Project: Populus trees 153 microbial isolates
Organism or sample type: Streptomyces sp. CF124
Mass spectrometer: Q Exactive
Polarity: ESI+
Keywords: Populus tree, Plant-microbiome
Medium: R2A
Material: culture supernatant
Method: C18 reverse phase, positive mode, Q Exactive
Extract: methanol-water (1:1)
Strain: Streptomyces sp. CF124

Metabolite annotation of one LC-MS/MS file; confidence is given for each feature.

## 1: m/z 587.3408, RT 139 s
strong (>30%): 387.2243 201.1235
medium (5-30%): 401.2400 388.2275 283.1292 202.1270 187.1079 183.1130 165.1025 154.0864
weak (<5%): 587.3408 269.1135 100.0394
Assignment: C26H46N6O9, [M+H]+: desmethylenylnocardamine or an isomer (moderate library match). O=C1CCC(=O)N(O)CCCCCNC(=O)CCC(=O)N(O)CCCCNC(=O)CCC(=O)N(O)CCCCCN1.
Fragment ions: 100.0394 = C4H6NO2+; 154.0864 = C8H12NO2+; 165.1025 = C9H13N2O+; 183.1130 = C9H15N2O2+; 187.1079 = C8H15N2O3+; 269.1135 = C12H17N2O5+; 283.1292 = C13H19N2O5+; 387.2243 = C17H31N4O6+; 401.2400 = C18H33N4O6+ (loss of C8H14N2O3); 587.3408 = C26H47N6O9+ (precursor)

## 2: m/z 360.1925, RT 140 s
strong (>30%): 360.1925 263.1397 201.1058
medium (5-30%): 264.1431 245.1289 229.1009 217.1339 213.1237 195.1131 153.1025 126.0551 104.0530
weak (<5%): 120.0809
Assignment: Composition C19H26N3O4+; not identified further. Possibly formed in the source.
Fragment ions: 120.0809 = C8H10N+; 126.0551 = C6H8NO2+; 153.1025 = C8H13N2O+; 195.1131 = C10H15N2O2+ (loss of C9H11NO2); 213.1237 = C10H17N2O3+ (loss of C9H9NO); 217.1339 = C13H17N2O+ (loss of C6H9NO3); 229.1009 = C18H13+ (loss of CH13N3O4); 245.1289 = C14H17N2O2+ (loss of C5H9NO2); 263.1397 = C14H19N2O3+ (loss of C5H7NO); 360.1925 = C19H26N3O4+ (precursor)

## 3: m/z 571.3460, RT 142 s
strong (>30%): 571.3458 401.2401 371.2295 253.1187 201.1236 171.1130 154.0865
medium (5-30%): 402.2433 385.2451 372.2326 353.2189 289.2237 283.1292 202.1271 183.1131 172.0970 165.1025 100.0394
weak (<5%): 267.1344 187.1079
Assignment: Likely formula C26H46N6O8 ([M+H]+, ion C26H47N6O8+).
Fragment ions: 100.0394 = C4H6NO2+; 154.0865 = C8H12NO2+; 165.1025 = C9H13N2O+; 171.1130 = C8H15N2O2+; 172.0970 = C8H14NO3+; 183.1131 = C9H15N2O2+; 187.1079 = C8H15N2O3+; 253.1187 = C12H17N2O4+; 267.1344 = C13H19N2O4+; 283.1292 = C13H19N2O5+; 289.2237 = C13H29N4O3+; 353.2189 = C17H29N4O4+; 371.2295 = C17H31N4O5+; 385.2451 = C18H33N4O5+ (loss of C8H14N2O3); 401.2401 = C18H33N4O6+ (loss of C8H14N2O2); 571.3458 = C26H47N6O8+ (precursor)

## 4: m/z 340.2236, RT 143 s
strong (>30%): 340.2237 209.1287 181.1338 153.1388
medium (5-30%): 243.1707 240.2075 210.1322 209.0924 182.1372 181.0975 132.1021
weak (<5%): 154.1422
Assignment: Likely formula C17H29N3O4 ([M+H]+, ion C17H30N3O4+).
Fragment ions: 132.1021 = C6H14NO2+; 153.1388 = C9H17N2+ (loss of C8H13NO4); 181.0975 = C9H13N2O2+ (loss of C8H17NO2); 181.1338 = C10H17N2O+ (loss of C7H13NO3); 209.0924 = C10H13N2O3+ (loss of C7H17NO); 209.1287 = C11H17N2O2+ (loss of C6H13NO2); 240.2075 = C13H26N3O+ (loss of C4H4O3); 243.1707 = C12H23N2O3+ (loss of C5H7NO); 340.2237 = C17H30N3O4+ (precursor)

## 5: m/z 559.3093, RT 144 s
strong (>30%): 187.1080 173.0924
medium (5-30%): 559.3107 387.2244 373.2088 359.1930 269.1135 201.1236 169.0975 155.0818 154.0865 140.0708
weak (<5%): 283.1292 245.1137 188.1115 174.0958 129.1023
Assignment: Likely formula C24H42N6O9 ([M+H]+, ion C24H43N6O9+). Likely class: Macrolactams.
Structure candidates for C24H42N6O9 [M+H]+, most likely first: 0.10 Desferrioxamine X2, O=C1CCC(=O)N(O)CCCCNC(=O)CCC(=O)N(O)CCCCNC(=O)CCC(=O)N(O)CCCCN1; 0.90 something else
Fragment ions: 129.1023 = C6H13N2O+; 140.0708 = C7H10NO2+; 154.0865 = C8H12NO2+; 155.0818 = C7H11N2O2+; 169.0975 = C8H13N2O2+; 173.0924 = C7H13N2O3+; 187.1080 = C8H15N2O3+; 245.1137 = C10H17N2O5+; 269.1135 = C12H17N2O5+; 283.1292 = C13H19N2O5+; 359.1930 = C15H27N4O6+; 373.2088 = C16H29N4O6+ (loss of C8H14N2O3); 387.2244 = C17H31N4O6+ (loss of C7H12N2O3); 559.3107 = C24H43N6O9+ (precursor)

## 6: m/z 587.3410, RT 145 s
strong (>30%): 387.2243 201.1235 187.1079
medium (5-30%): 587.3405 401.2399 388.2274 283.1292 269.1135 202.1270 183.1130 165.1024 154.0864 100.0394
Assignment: [M+H]+ of desmethylenylnocardamine (C26H46N6O9); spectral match. O=C1CCC(=O)N(O)CCCCCNC(=O)CCC(=O)N(O)CCCCNC(=O)CCC(=O)N(O)CCCCCN1.
Fragment ions: 100.0394 = C4H6NO2+; 154.0864 = C8H12NO2+; 165.1024 = C9H13N2O+; 183.1130 = C9H15N2O2+; 187.1079 = C8H15N2O3+; 269.1135 = C12H17N2O5+; 283.1292 = C13H19N2O5+; 387.2243 = C17H31N4O6+; 401.2399 = C18H33N4O6+ (loss of C8H14N2O3); 587.3405 = C26H47N6O9+ (precursor)

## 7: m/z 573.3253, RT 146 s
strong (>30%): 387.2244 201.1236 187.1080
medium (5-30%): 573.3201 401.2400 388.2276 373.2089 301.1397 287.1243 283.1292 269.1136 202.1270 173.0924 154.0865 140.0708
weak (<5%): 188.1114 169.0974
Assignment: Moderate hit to 1,11,21-trihydroxy-1,6,11,16,21,26-hexazacyclohentriacontane-2,5,12,15,22,25-hexone, C1CCNC(=O)CCC(=O)N(O)CCCCCNC(=O)CCC(=O)N(O)CCCCNC(=O)CCC(=O)N(O)C1; C25H44N6O9 as [M+H]+. The formula is firmer than the structure.
Fragment ions: 140.0708 = C7H10NO2+; 154.0865 = C8H12NO2+; 169.0974 = C8H13N2O2+; 187.1080 = C8H15N2O3+; 269.1136 = C12H17N2O5+; 283.1292 = C13H19N2O5+; 287.1243 = C12H19N2O6+; 301.1397 = C13H21N2O6+; 373.2089 = C16H29N4O6+; 387.2244 = C17H31N4O6+ (loss of C8H14N2O3); 573.3201 = C25H45N6O9+ (precursor)

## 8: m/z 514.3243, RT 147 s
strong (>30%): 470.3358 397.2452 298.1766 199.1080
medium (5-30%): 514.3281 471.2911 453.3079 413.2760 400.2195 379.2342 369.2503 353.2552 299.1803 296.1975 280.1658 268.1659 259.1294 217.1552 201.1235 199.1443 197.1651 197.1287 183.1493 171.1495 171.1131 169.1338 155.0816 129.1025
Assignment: Likely formula C24H43N5O7 ([M+H]+, ion C24H44N5O7+).
Structure candidates for C24H43N5O7 [M+H]+, most likely first: 0.11 CC(C)C(NC(=O)C(NC(=O)C(NC(=O)C1CCCN1C(=O)C(N)C(C)O)C(C)C)C(C)C)C(=O)O (in silico); 0.89 something else
Fragment ions: 129.1025 = C6H13N2O+; 155.0816 = C7H11N2O2+; 169.1338 = C9H17N2O+; 171.1131 = C8H15N2O2+; 171.1495 = C9H19N2O+; 183.1493 = C10H19N2O+; 197.1287 = C10H17N2O2+; 197.1651 = C11H21N2O+; 199.1080 = C9H15N2O3+; 199.1443 = C10H19N2O2+; 217.1552 = C10H21N2O3+; 259.1294 = C11H19N2O5+; 268.1659 = C13H22N3O3+; 280.1658 = C14H22N3O3+; 296.1975 = C15H26N3O3+; 298.1766 = C14H24N3O4+; 353.2552 = C18H33N4O3+ (loss of C6H11NO4); 369.2503 = C18H33N4O4+ (loss of C6H11NO3); 379.2342 = C19H31N4O4+ (loss of C5H13NO3); 397.2452 = C19H33N4O5+ (loss of C5H11NO2); 400.2195 = C17H30N5O6+ (loss of C7H14O); 413.2760 = C20H37N4O5+ (loss of C4H7NO2); 453.3079 = C23H41N4O5+ (loss of CH3NO2); 470.3358 = C23H44N5O5+ (loss of CO2); 514.3281 = C24H44N5O7+ (precursor)

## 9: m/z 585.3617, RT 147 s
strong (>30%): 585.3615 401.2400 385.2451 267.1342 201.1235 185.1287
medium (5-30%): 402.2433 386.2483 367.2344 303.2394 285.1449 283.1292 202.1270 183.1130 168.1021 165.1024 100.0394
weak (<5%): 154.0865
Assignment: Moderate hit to dehydroxynocardamine, O=C1CCC(=O)NCCCCCN(O)C(=O)CCC(=O)NCCCCCN(O)C(=O)CCC(=O)NCCCCCN1; C27H48N6O8 as [M+H]+. The formula is firmer than the structure.
Fragment ions: 100.0394 = C4H6NO2+; 154.0865 = C8H12NO2+; 165.1024 = C9H13N2O+; 168.1021 = C9H14NO2+; 183.1130 = C9H15N2O2+; 185.1287 = C9H17N2O2+; 267.1342 = C13H19N2O4+; 283.1292 = C13H19N2O5+; 285.1449 = C13H21N2O5+; 303.2394 = C14H31N4O3+; 385.2451 = C18H33N4O5+; 401.2400 = C18H33N4O6+ (loss of C9H16N2O2); 585.3615 = C27H49N6O8+ (precursor)

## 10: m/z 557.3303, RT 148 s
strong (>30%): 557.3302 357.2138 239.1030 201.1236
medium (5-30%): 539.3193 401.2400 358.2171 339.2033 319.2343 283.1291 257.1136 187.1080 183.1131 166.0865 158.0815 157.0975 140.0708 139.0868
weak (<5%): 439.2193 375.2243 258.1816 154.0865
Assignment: Likely formula C25H44N6O8 ([M+H]+, ion C25H45N6O8+).
Fragment ions: 139.0868 = C7H11N2O+; 140.0708 = C7H10NO2+; 154.0865 = C8H12NO2+; 157.0975 = C7H13N2O2+; 158.0815 = C7H12NO3+; 166.0865 = C9H12NO2+; 183.1131 = C9H15N2O2+; 187.1080 = C8H15N2O3+; 239.1030 = C11H15N2O4+; 257.1136 = C11H17N2O5+; 258.1816 = C12H24N3O3+; 283.1291 = C13H19N2O5+; 319.2343 = C14H31N4O4+; 339.2033 = C16H27N4O4+; 357.2138 = C16H29N4O5+; 375.2243 = C16H31N4O6+ (loss of C9H14N2O2); 401.2400 = C18H33N4O6+ (loss of C7H12N2O2); 439.2193 = C20H31N4O7+ (loss of C5H14N2O); 539.3193 = C25H43N6O7+ (loss of H2O); 557.3302 = C25H45N6O8+ (precursor)

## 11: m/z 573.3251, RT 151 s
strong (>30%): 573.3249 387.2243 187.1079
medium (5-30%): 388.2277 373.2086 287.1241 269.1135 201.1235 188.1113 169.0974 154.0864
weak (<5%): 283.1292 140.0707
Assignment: 1,11,21-trihydroxy-1,6,11,16,21,26-hexazacyclohentriacontane-2,5,12,15,22,25-hexone, C25H44N6O9, [M+H]+, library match (level 2). SMILES C1CCCN(O)C(=O)CCC(=O)NCCCCN(O)C(=O)CCC(=O)NCCCCN(O)C(=O)CCC(=O)NC1.
Fragment ions: 140.0707 = C7H10NO2+; 154.0864 = C8H12NO2+; 169.0974 = C8H13N2O2+; 187.1079 = C8H15N2O3+; 269.1135 = C12H17N2O5+; 283.1292 = C13H19N2O5+; 287.1241 = C12H19N2O6+; 373.2086 = C16H29N4O6+; 387.2243 = C17H31N4O6+ (loss of C8H14N2O3); 573.3249 = C25H45N6O9+ (precursor)

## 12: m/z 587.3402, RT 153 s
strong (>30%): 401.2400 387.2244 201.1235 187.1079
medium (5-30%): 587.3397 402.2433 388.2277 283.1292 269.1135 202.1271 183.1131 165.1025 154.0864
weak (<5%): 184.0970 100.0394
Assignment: desmethylenylnocardamine, C26H46N6O9, [M+H]+, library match (level 2). SMILES C1CCCCN(O)C(=O)CCC(=O)NCCCCCN(O)C(=O)CCC(=O)NCCCCN(O)C(=O)CCC(=O)N1.
Fragment ions: 100.0394 = C4H6NO2+; 154.0864 = C8H12NO2+; 165.1025 = C9H13N2O+; 183.1131 = C9H15N2O2+; 184.0970 = C9H14NO3+; 187.1079 = C8H15N2O3+; 269.1135 = C12H17N2O5+; 283.1292 = C13H19N2O5+; 387.2244 = C17H31N4O6+; 401.2400 = C18H33N4O6+ (loss of C8H14N2O3); 587.3397 = C26H47N6O9+ (precursor)
